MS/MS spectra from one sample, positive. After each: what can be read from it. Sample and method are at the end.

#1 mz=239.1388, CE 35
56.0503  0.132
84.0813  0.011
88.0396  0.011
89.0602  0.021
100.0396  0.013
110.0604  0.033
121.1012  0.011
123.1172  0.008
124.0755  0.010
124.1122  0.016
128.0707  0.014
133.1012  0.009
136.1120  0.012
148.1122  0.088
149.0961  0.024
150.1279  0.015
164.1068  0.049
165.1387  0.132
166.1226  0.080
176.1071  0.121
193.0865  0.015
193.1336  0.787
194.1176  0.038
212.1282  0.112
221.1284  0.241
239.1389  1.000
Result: Ion formula C12H19N2O3+; adduct and structure open. Class: Carboxylic acids and derivatives. Estimated probability 0.98. RT = 87 s.
Assigned peaks: 56.0503 C3H6N+ (loss of C9H13NO3); 110.0604 C6H8NO+ (loss of C6H11NO2); 148.1122 C10H14N+ (loss of C2H5NO3); 164.1068 C10H14NO+ (loss of C2H5NO2); 165.1387 C10H17N2+ (loss of C2H2O3); 166.1226 C10H16NO+ (loss of C2H3NO2); 176.1071 C11H14NO+ (loss of CH5NO2); 193.1336 C11H17N2O+ (loss of CH2O2); 194.1176 C11H16NO2+ (loss of CH3NO); 212.1282 C11H18NO3+ (loss of HCN); 221.1284 C12H17N2O2+ (loss of H2O); 239.1389 C12H19N2O3+ precursor

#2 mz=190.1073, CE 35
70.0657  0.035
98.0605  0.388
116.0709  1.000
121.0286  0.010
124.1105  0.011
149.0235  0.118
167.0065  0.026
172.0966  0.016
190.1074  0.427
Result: Ion formula C8H16NO4+; adduct and structure open. Class: Carboxylic acids and derivatives. Estimated probability 1.00. RT = 90 s.
Assigned peaks: 98.0605 C5H8NO+ (loss of C3H8O3); 116.0709 C5H10NO2+ (loss of C3H6O2); 190.1074 C8H16NO4+ precursor

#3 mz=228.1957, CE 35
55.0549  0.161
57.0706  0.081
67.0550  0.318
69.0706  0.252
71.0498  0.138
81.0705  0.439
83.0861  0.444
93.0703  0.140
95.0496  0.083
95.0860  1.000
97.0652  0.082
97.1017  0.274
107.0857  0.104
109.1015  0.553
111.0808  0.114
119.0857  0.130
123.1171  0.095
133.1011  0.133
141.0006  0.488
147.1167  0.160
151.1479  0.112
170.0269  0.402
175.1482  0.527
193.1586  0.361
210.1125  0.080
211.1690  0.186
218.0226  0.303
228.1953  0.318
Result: Ion formula C13H26NO2+; adduct and structure open. Estimated probability 1.00. RT = 90 s.
Assigned peaks: 55.0549 C4H7+ (loss of C9H19NO2); 57.0706 C4H9+ (loss of C9H17NO2); 67.0550 C5H7+ (loss of C8H19NO2); 69.0706 C5H9+ (loss of C8H17NO2); 71.0498 C4H7O+ (loss of C9H19NO); 81.0705 C6H9+ (loss of C7H17NO2); 83.0861 C6H11+ (loss of C7H15NO2); 93.0703 C7H9+ (loss of C6H17NO2); 95.0496 C6H7O+ (loss of C7H19NO); 95.0860 C7H11+ (loss of C6H15NO2); 97.0652 C6H9O+ (loss of C7H17NO); 97.1017 C7H13+ (loss of C6H13NO2); 107.0857 C8H11+ (loss of C5H15NO2); 109.1015 C8H13+ (loss of C5H13NO2); 111.0808 C7H11O+ (loss of C6H15NO); 119.0857 C9H11+ (loss of C4H15NO2); 123.1171 C9H15+ (loss of C4H11NO2); 133.1011 C10H13+ (loss of C3H13NO2); 147.1167 C11H15+ (loss of C2H11NO2); 151.1479 C11H19+ (loss of C2H7NO2); 175.1482 C13H19+ (loss of 2 H2O + NH3); 193.1586 C13H21O+ (loss of H2O + NH3); 211.1690 C13H23O2+ (loss of NH3); 228.1953 C13H26NO2+ precursor

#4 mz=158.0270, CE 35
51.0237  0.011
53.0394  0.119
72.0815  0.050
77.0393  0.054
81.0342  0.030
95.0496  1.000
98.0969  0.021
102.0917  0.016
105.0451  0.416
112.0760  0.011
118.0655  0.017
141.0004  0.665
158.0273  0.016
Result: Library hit: Benzenesulfonamide; C6H7NO2S; [M+H]+; c1ccccc1S(=N)(=O)O. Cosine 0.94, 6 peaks. RT = 91 s.
Assigned peaks: 53.0394 C4H5+ (loss of C2H3NO2S); 77.0393 C6H5+ phenyl; 81.0342 C5H5O+ (loss of CH3NOS); 95.0496 C6H7O+ (loss of HNOS); 141.0004 C6H5O2S+ (loss of NH3); 158.0273 C6H8NO2S+ precursor

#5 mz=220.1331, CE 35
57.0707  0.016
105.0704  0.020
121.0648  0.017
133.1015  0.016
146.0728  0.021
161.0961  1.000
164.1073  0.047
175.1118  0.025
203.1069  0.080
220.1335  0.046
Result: Ion formula C13H18NO2+; adduct and structure open. Estimated probability 0.98. RT = 93 s.
Assigned peaks: 161.0961 C11H13O+ (loss of C2H5NO); 164.1073 C10H14NO+ (loss of C3H4O); 203.1069 C13H15O2+ (loss of NH3); 220.1335 C13H18NO2+ precursor

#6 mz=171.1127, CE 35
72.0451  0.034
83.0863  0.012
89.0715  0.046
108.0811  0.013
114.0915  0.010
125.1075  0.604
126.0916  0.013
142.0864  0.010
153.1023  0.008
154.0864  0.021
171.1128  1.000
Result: Ion formula C8H15N2O2+; adduct and structure open. Estimated probability 0.99. RT = 96 s.
Assigned peaks: 72.0451 C3H6NO+ (loss of C5H9NO); 89.0715 C3H9N2O+ (loss of C5H6O); 125.1075 C7H13N2+ (loss of CH2O2); 171.1128 C8H15N2O2+ precursor

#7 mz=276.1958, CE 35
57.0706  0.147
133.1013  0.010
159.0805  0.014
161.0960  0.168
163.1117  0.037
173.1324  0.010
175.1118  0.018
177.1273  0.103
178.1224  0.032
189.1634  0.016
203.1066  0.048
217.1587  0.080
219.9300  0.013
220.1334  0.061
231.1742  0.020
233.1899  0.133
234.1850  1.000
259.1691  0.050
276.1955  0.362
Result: Ion formula C17H26NO2+; adduct and structure open. Estimated probability 0.93. RT = 96 s.
Ranked candidates for C17H25NO2 [M+H]+: 0.10 CC(C)(C)c1cc(C2CC(=O)N2)cc(C(C)(C)C)c1O (in silico); 0.03 3-(3,5-ditert-butyl-2-hydroxyphenyl)prop-2-enamide, CC(C)(C)c1cc(C=CC(N)=O)c(O)c(C(C)(C)C)c1; 0.87 something else
Assigned peaks: 57.0706 C4H9+; 161.0960 C11H13O+ (loss of C6H13NO); 177.1273 C12H17O+ (loss of C5H9NO); 203.1066 C13H15O2+ (loss of C4H11N); 217.1587 C15H21O+ (loss of C2H5NO); 220.1334 C13H18NO2+ (loss of C4H8); 233.1899 C16H25O+ (loss of HNCO); 234.1850 C15H24NO+ (loss of C2H2O); 259.1691 C17H23O2+ (loss of NH3); 276.1955 C17H26NO2+ precursor

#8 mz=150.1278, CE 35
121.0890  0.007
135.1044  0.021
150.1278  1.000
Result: Ion formula C10H16N+; adduct and structure open. Estimated probability 1.00. RT = 96 s.
Assigned peaks: 121.0890 C8H11N+•; 135.1044 C9H13N+•; 150.1278 C10H16N+ precursor

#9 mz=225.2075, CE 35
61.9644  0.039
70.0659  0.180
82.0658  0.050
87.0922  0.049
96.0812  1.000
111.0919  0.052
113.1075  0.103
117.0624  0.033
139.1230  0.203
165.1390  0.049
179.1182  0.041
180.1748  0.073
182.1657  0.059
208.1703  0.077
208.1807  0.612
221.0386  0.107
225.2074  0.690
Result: C12H25N4+; most likely C12H24N4 as [M+H]+. No structure assigned. Estimated probability 0.92. RT = 98 s.
Ranked candidates for C12H24N4 [M+H]+: 0.14 CC1CC2NC(C)NC3NC(C)CC(N1)C23; 0.10 5,12-dimethyl-1,4,8,11-tetrazacyclotetradeca-4,11-diene, CC1=NCCNCCC(C)=NCCNCC1; 0.04 CC1CC2NC(C)CC3NC(C)CC(N1)N32; 0.72 something else
Assigned peaks: 70.0659 C4H8N+ (loss of C8H17N3); 82.0658 C5H8N+ (loss of C7H17N3); 87.0922 C4H11N2+ (loss of C8H14N2); 96.0812 C6H10N+ (loss of C6H15N3); 111.0919 C6H11N2+ (loss of C6H14N2); 113.1075 C6H13N2+ (loss of C6H12N2); 139.1230 C8H15N2+ (loss of C4H10N2); 165.1390 C10H17N2+ (loss of C2H8N2); 182.1657 C10H20N3+ (loss of C2H5N); 208.1807 C12H22N3+ (loss of NH3); 225.2074 C12H25N4+ precursor

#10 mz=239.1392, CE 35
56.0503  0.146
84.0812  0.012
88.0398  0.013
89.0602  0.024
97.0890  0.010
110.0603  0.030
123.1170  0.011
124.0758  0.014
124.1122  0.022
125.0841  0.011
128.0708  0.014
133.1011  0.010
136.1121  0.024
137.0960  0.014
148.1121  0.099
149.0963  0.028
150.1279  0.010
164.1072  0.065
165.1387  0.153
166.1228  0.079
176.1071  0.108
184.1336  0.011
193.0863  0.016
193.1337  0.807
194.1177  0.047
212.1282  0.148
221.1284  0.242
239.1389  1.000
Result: Ion formula C12H19N2O3+; adduct and structure open. Estimated probability 0.98. RT = 98 s.
Assigned peaks: 56.0503 C3H6N+ (loss of C9H13NO3); 148.1121 C10H14N+ (loss of C2H5NO3); 164.1072 C10H14NO+ (loss of C2H5NO2); 165.1387 C10H17N2+ (loss of C2H2O3); 166.1228 C10H16NO+ (loss of C2H3NO2); 176.1071 C11H14NO+ (loss of CH5NO2); 193.1337 C11H17N2O+ (loss of CH2O2); 194.1177 C11H16NO2+ (loss of CH3NO); 212.1282 C11H18NO3+ (loss of HCN); 221.1284 C12H17N2O2+ (loss of H2O); 239.1389 C12H19N2O3+ precursor

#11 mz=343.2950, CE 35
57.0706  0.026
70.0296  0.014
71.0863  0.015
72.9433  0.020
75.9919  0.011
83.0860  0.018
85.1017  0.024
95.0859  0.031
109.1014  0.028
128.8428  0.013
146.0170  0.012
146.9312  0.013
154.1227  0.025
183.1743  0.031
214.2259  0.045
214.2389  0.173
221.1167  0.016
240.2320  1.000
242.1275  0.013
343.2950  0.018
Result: Ion formula C19H39N2O3+; adduct and structure open. Class: Carboxylic acids and derivatives. Estimated probability 1.00. RT = 101 s.
Assigned peaks: 240.2320 C15H30NO+ (loss of C4H9NO2); 343.2950 C19H39N2O3+ precursor

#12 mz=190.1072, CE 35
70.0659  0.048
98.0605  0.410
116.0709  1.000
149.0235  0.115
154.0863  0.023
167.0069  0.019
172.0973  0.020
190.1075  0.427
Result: Ion formula C8H16NO4+; adduct and structure open. Class: Carboxylic acids and derivatives. Estimated probability 1.00. RT = 102 s.
Assigned peaks: 70.0659 C4H8N+ (loss of C4H8O4); 98.0605 C5H8NO+ (loss of C3H8O3); 116.0709 C5H10NO2+ (loss of C3H6O2); 190.1075 C8H16NO4+ precursor

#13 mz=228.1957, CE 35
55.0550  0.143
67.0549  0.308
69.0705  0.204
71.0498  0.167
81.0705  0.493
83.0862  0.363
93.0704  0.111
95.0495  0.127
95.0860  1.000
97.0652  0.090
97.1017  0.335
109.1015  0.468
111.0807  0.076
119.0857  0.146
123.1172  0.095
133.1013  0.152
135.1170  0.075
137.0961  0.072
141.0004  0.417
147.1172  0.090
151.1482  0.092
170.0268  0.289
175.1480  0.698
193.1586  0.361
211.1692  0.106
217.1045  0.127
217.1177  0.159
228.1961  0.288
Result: Ion formula C13H26NO2+; adduct and structure open. Class: Fatty Acyls. Estimated probability 1.00. RT = 102 s.
Assigned peaks: 55.0550 C4H7+ (loss of C9H19NO2); 67.0549 C5H7+ (loss of C8H19NO2); 69.0705 C5H9+ (loss of C8H17NO2); 71.0498 C4H7O+ (loss of C9H19NO); 81.0705 C6H9+ (loss of C7H17NO2); 83.0862 C6H11+ (loss of C7H15NO2); 93.0704 C7H9+ (loss of C6H17NO2); 95.0495 C6H7O+ (loss of C7H19NO); 95.0860 C7H11+ (loss of C6H15NO2); 97.0652 C6H9O+ (loss of C7H17NO); 97.1017 C7H13+ (loss of C6H13NO2); 109.1015 C8H13+ (loss of C5H13NO2); 111.0807 C7H11O+ (loss of C6H15NO); 119.0857 C9H11+ (loss of C4H15NO2); 123.1172 C9H15+ (loss of C4H11NO2); 133.1013 C10H13+ (loss of C3H13NO2); 135.1170 C10H15+ (loss of C3H11NO2); 147.1172 C11H15+ (loss of C2H11NO2); 151.1482 C11H19+ (loss of C2H7NO2); 175.1480 C13H19+ (loss of 2 H2O + NH3); 193.1586 C13H21O+ (loss of H2O + NH3); 211.1692 C13H23O2+ (loss of NH3); 228.1961 C13H26NO2+ precursor

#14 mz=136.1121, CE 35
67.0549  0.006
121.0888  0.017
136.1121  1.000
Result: Ion formula C9H14N+; adduct and structure open. Estimated probability 1.00. RT = 103 s.
Assigned peaks: 67.0549 C5H7+ (loss of C4H7N); 121.0888 C8H11N+•; 136.1121 C9H14N+ precursor

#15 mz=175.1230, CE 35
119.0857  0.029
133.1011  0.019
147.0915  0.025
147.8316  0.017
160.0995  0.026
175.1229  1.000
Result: Ion formula C11H15N2+; adduct and structure open. Estimated probability 0.97. RT = 105 s.
Assigned peaks: 119.0857 C9H11+ (loss of C2H4N2); 133.1011 C10H13+ (loss of CH2N2); 147.0915 C9H11N2+ (loss of C2H4); 160.0995 C10H12N2+•; 175.1229 C11H15N2+ precursor

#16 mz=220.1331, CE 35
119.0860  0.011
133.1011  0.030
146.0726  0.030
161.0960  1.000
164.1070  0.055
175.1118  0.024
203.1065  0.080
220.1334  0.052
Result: Ion formula C13H18NO2+; adduct and structure open. Estimated probability 0.98. RT = 106 s.
Assigned peaks: 161.0960 C11H13O+ (loss of C2H5NO); 164.1070 C10H14NO+ (loss of C3H4O); 203.1065 C13H15O2+ (loss of NH3); 220.1334 C13H18NO2+ precursor

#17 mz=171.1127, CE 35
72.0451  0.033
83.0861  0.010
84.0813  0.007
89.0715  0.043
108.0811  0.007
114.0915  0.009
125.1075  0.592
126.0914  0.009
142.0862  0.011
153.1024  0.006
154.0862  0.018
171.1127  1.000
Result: C8H15N2O2+; most likely C8H14N2O2 as [M+H]+. No structure assigned. Class: Carboxylic acids and derivatives. Estimated probability 0.85. RT = 107 s.
Assigned peaks: 72.0451 C3H6NO+ (loss of C5H9NO); 89.0715 C3H9N2O+ (loss of C5H6O); 125.1075 C7H13N2+ (loss of CH2O2); 171.1127 C8H15N2O2+ precursor

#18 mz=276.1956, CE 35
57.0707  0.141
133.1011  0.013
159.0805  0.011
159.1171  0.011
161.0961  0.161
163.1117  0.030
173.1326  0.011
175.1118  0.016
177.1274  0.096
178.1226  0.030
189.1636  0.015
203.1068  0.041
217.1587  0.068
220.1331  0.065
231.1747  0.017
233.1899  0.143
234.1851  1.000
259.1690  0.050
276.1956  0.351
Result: Ion formula C17H26NO2+; adduct and structure open. Estimated probability 0.93. RT = 108 s.
Ranked candidates for C17H25NO2 [M+H]+: 0.10 CC(C)(C)c1cc(C2CC(=O)N2)cc(C(C)(C)C)c1O (in silico); 0.03 3-(3,5-ditert-butyl-2-hydroxyphenyl)prop-2-enamide, CC(C)(C)c1cc(C=CC(N)=O)c(O)c(C(C)(C)C)c1; 0.87 something else
Assigned peaks: 57.0707 C4H9+; 161.0961 C11H13O+ (loss of C6H13NO); 177.1274 C12H17O+ (loss of C5H9NO); 203.1068 C13H15O2+ (loss of C4H11N); 217.1587 C15H21O+ (loss of C2H5NO); 220.1331 C13H18NO2+ (loss of C4H8); 233.1899 C16H25O+ (loss of HNCO); 234.1851 C15H24NO+ (loss of C2H2O); 259.1690 C17H23O2+ (loss of NH3); 276.1956 C17H26NO2+ precursor

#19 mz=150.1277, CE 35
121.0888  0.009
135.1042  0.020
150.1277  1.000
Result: Ion formula C10H16N+; adduct and structure open. Estimated probability 1.00. RT = 108 s.
Assigned peaks: 121.0888 C8H11N+•; 135.1042 C9H13N+•; 150.1277 C10H16N+ precursor

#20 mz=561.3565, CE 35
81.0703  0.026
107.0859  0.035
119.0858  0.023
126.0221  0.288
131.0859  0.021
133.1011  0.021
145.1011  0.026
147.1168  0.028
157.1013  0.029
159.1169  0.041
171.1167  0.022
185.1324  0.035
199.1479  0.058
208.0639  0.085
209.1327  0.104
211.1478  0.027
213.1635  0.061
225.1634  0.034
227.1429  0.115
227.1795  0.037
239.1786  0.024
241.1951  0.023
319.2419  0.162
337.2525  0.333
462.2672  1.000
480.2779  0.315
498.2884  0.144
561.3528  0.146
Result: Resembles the [M+NH4]+ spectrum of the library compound (CC(CCC(=O)O)C1CCC2C3C(O)CC4CC(NCCS(=O)(=O)O)CCC4(C)C3CC(O)C12C, m/z 533.3255); the precursor differs by +C2H4. Likely C28H49NO7S, observed as [M+NH4]+. The formula is firmer than the structure. RT = 109 s.
Assigned peaks: 81.0703 C6H9+; 107.0859 C8H11+; 119.0858 C9H11+; 126.0221 C2H8NO3S+; 131.0859 C10H11+; 133.1011 C10H13+; 145.1011 C11H13+; 147.1168 C11H15+; 157.1013 C12H13+; 159.1169 C12H15+; 171.1167 C13H15+; 185.1324 C14H17+; 199.1479 C15H19+; 211.1478 C16H19+; 213.1635 C16H21+; 225.1634 C17H21+; 227.1429 C16H19O+; 227.1795 C17H23+; 241.1951 C18H25+; 319.2419 C16H35N2O2S+; 337.2525 C16H37N2O3S+; 462.2672 C26H40NO4S+ (loss of C2H13NO3); 480.2779 C26H42NO5S+ (loss of C2H11NO2); 498.2884 C26H44NO6S+ (loss of C2H9NO); 561.3528 C28H53N2O7S+ precursor

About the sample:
Acquired on: Q Exactive
Run type: standard
Method: HILIC positive mode DDA
Material: standard mix of compounds in water
Run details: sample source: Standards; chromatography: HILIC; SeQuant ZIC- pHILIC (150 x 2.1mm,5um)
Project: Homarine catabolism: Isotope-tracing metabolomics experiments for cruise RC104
